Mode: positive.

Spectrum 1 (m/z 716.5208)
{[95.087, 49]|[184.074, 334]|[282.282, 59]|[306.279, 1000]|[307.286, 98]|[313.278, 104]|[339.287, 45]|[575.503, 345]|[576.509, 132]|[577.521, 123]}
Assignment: Composition C39H75NO8P+; not identified further. Estimated probability 0.97. Eluted at 9.1 min.
Peaks:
  306.279 = C20H36NO+
  313.278 = C22H35N+•
  575.503 = C37H67O4+
  577.521 = C37H69O4+

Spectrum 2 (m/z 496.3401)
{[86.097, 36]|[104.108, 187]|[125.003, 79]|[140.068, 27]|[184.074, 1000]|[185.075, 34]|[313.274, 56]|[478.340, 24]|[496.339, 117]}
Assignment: lysophosphatidylcholine; LPC 16:0; C24H50NO7P; [M+H]+. Branching and the place of the chain on the backbone are not determined. Eluted at 7.1 min.
Peaks:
  104.108 = C5H14NO+
  313.274 = C19H37O3+
  496.339 = C24H51NO7P+ (precursor)

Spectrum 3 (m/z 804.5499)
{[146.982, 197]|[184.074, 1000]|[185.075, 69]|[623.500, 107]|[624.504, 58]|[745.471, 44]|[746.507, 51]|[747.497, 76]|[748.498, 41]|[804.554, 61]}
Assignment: [M+H]+ of PC 38:7, C46H78NO8P. Estimated probability 0.92. Eluted at 9.4 min.
Peaks:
  623.500 = C34H72O7P+
  747.497 = C43H72O8P+ loss of C3H7N
  804.554 = C46H79NO8P+ (precursor)

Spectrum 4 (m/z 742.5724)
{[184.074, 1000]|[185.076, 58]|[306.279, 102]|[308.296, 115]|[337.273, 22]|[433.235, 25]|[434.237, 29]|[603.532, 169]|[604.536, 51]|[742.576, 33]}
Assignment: Level 3: PC O-34:3 | C42H80NO7P | [M+H]+. Eluted at 9.7 min.
Peaks:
  306.279 = C20H36NO+
  308.296 = C20H38NO+
  742.576 = C42H81NO7P+ (precursor)

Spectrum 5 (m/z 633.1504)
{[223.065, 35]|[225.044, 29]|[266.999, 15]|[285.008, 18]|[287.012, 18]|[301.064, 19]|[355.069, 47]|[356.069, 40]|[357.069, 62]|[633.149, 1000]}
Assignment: No annotation. Eluted at 9.6 min.

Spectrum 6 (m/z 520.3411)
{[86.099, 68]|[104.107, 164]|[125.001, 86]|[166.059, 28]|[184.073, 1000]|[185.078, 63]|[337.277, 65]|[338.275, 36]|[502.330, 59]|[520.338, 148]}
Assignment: lysophosphatidylcholine; LPC 18:2; C26H50NO7P; [M+H]+. Eluted at 6.9 min.
Peaks:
  104.107 = C5H14NO+
  502.330 = C26H49NO6P+ loss of H2O
  520.338 = C26H51NO7P+ (precursor)

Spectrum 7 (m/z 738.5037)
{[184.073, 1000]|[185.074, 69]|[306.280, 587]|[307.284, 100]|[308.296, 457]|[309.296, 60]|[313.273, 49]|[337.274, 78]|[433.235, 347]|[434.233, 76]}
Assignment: Precursor ion composition C41H73NO8P+; no structure assigned. Eluted at 10.4 min.
Peaks:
  306.280 = C20H36NO+
  308.296 = C20H38NO+
  313.273 = C19H37O3+
  337.274 = C21H37O3+
  433.235 = C21H38O7P+

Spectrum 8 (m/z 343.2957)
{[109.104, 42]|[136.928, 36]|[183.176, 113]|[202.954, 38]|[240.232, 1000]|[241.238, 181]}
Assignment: Composition C19H39N2O3+; not identified further. Estimated probability 1.00. Eluted at 5.8 min.
Peaks:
  240.232 = C15H30NO+

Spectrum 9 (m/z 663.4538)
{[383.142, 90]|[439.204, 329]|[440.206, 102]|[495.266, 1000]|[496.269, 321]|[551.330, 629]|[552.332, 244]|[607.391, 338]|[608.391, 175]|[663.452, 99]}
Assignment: Neutral formula C42H63O4P ([M+H]+); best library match Tris(2,4-di-tert-butylphenyl)phosphate, SMILES CC(C)(C)c1ccc(OP(=O)(Oc2ccc(C(C)(C)C)cc2C(C)(C)C)Oc2ccc(C(C)(C)C)cc2C(C)(C)C)c(C(C)(C)C)c1. Eluted at 11.9 min.
Peaks:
  383.142 = C22H24O4P+
  439.204 = C26H32O4P+
  495.266 = C30H40O4P+
  551.330 = C34H48O4P+
  607.391 = C38H56O4P+ loss of C4H8
  663.452 = C42H64O4P+ (precursor)

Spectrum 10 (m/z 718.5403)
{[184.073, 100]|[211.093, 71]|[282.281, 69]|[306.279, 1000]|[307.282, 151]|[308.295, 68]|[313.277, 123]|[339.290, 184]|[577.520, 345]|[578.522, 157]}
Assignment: Composition C39H77NO8P+; not identified further. Estimated probability 0.98. Eluted at 10.8 min.
Peaks:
  306.279 = C20H36NO+
  308.295 = C20H38NO+
  313.277 = C22H35N+•
  339.290 = C21H39O3+
  577.520 = C37H69O4+

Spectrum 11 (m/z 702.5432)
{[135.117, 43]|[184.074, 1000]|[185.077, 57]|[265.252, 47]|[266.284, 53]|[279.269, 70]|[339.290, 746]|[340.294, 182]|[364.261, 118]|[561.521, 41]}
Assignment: Composition C39H77NO7P+; not identified further. Class: Glycerophospholipids. Estimated probability 1.00. Eluted at 9.2 min.
Peaks:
  135.117 = C10H15+
  265.252 = C18H33O+
  266.284 = C18H36N+
  279.269 = C19H35O+
  339.290 = C21H39O3+
  364.261 = C18H39NO4P+

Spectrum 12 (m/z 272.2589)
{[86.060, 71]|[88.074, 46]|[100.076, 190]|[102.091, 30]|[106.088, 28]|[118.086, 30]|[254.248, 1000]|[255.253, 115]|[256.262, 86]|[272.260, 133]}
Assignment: Likely formula C16H33NO2 ([M+H]+, ion C16H34NO2+). Estimated probability 0.80. Eluted at 6.0 min.
Peaks:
  86.060 = C4H8NO+
  100.076 = C5H10NO+
  254.248 = C16H32NO+ loss of H2O
  272.260 = C16H34NO2+ (precursor)
Chance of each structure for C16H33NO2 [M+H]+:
  0.11 CCCCCCCCCCCCN1CCOC(O)C1 (in silico)
  0.89 other

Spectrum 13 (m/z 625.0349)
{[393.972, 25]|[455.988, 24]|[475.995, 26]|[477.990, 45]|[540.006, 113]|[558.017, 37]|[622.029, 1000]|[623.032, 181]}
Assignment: Not annotated. Eluted at 8.2 min.

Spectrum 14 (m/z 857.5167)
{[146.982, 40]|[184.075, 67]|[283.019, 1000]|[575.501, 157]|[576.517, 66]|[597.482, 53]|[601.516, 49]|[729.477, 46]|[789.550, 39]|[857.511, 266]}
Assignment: Likely formula C43H79O13P ([M+Na]+, ion C43H79NaO13P+). Estimated probability 0.95. Eluted at 8.7 min.
Peaks:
  283.019 = C6H13NaO9P+
  575.501 = C35H68NaO4+
  601.516 = C37H70NaO4+
  857.511 = C43H79NaO13P+ (precursor)

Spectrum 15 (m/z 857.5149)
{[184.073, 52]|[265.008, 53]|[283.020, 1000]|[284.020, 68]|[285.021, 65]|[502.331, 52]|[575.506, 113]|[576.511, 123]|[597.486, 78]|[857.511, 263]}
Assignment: Likely formula C43H79O13P ([M+Na]+, ion C43H79NaO13P+). Class: Glycerophospholipids. Estimated probability 0.97. Eluted at 8.1 min.
Peaks:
  265.008 = C6H11NaO8P+
  857.511 = C43H79NaO13P+ (precursor)

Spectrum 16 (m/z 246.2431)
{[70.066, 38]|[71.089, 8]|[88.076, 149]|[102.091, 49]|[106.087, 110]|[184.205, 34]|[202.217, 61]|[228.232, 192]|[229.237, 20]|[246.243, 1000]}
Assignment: Composition C14H32NO2+; not identified further. Estimated probability 1.00. Eluted at 5.2 min.
Peaks:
  202.217 = C12H28NO+ loss of C2H4O
  228.232 = C14H30NO+ loss of H2O
  246.243 = C14H32NO2+ (precursor)

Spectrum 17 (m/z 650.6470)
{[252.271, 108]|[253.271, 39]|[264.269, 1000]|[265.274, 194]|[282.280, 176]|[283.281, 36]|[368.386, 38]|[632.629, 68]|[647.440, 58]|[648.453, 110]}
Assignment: ceramide; Cer 18:1;O2/24:0; C42H83NO3; [M+H]+. Eluted at 11.3 min.
Peaks:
  264.269 = C18H34N+
  282.280 = C18H36NO+

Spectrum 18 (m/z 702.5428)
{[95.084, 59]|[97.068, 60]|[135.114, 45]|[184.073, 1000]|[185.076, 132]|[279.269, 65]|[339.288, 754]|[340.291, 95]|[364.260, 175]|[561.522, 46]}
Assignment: Composition C39H77NO7P+; not identified further. Class: Glycerophospholipids. Estimated probability 1.00. Eluted at 8.8 min.
Peaks:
  279.269 = C19H35O+
  339.288 = C21H39O3+
  364.260 = C22H36O4+•

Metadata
Acquired on: maXis
This injection: a blank or control run
Sample: method: C18 RP-UPLC, Bruker maXis Impact QTOF; extract: ethanol; material: food
Study: ONR - Human Diet - QTOF
MassIVE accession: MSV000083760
